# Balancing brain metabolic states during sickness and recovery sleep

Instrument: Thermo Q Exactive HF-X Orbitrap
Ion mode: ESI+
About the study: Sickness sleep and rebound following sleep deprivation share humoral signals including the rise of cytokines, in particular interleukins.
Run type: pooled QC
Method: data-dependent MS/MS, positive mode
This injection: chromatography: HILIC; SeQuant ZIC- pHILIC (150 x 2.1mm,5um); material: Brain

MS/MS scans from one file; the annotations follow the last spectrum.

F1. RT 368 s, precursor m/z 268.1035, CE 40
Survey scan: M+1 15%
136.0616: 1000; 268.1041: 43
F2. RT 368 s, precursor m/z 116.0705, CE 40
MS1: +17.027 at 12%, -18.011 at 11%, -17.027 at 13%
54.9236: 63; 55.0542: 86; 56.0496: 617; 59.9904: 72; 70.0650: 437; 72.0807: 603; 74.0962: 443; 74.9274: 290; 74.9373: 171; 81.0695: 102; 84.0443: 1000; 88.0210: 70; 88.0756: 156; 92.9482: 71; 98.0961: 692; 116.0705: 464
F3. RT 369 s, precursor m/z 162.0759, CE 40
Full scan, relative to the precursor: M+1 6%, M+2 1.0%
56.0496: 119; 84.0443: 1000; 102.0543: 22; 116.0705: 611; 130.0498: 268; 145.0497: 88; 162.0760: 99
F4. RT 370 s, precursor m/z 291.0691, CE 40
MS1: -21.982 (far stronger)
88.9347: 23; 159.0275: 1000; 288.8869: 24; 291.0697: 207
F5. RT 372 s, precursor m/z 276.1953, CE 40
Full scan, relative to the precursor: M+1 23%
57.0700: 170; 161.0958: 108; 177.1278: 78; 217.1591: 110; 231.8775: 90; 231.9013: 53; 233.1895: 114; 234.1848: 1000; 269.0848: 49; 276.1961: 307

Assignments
F1 (268.1035): Ion formula C10H14N5O4+; adduct and structure open.
Possible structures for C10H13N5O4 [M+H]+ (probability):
2-(hydroxymethyl)-5-(2-imino-1H-purin-9-yl)oxolane-3,4-diol, N=c1nc2c(c[nH]1)ncn2C1OC(CO)C(O)C1O (0.14)
Adenosine, Nc1ncnc2c1ncn2C1OC(CO)C(O)C1O (0.09)
2-(6-aminopurin-9-yl)-5-methoxyoxolane-3,4-diol, COC1OC(n2cnc3c(N)ncnc32)C(O)C1O (0.07)
2-(hydroxymethyl)-5-(6-imino-7H-purin-1-yl)oxolane-3,4-diol, N=c1c2[nH]cnc2ncn1C1OC(CO)C(O)C1O (0.03)
none of these (0.67)
Peaks:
136.0616: C5H6N5+ loss of C5H8O4
268.1041: precursor
F2 (116.0705): Ion formula C5H10NO2+; adduct and structure open. Possibly formed in the source.
Peaks:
55.0542: C4H7+ loss of CH3NO2
56.0496: C3H6N+ loss of C2H4O2
70.0650: C4H8N+ loss of CH2O2
72.0807: C4H10N+ loss of CO2
84.0443: C4H6NO+ loss of CH4O
88.0756: C4H10NO+ loss of CO
116.0705: precursor
F3 (162.0759): [M+H]+ of Glutamic acid gamma methyl ester (C6H11NO4); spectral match. C(CC(N)C(=O)O)C(=O)OC.
Peaks:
56.0496: C3H6N+ loss of C3H6O4
84.0443: C4H6NO+ loss of C2H6O3
102.0543: C4H8NO2+ (piece *CCC(N)C(=O)O)
116.0705: C5H10NO2+ loss of CH2O2
130.0498: C5H8NO3+ loss of CH4O
145.0497: C6H9O4+ loss of NH3
162.0760: precursor
F4 (291.0691): Ion formula C10H12N4NaO5+; adduct and structure open. Another ion of the same compound would help confirm this.
Peaks:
159.0275: C5H4N4NaO+ loss of C5H8O4
291.0697: precursor
F5 (276.1953): Ion formula C17H26NO2+; adduct and structure open. (p = 0.93).
Peaks:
57.0700: C4H9+
161.0958: C11H13O+ loss of C6H13NO
177.1278: C12H17O+ loss of C5H9NO
217.1591: C15H21O+ loss of C2H5NO
233.1895: C16H25O+ loss of HNCO
234.1848: C15H24NO+ loss of C2H2O
276.1961: precursor
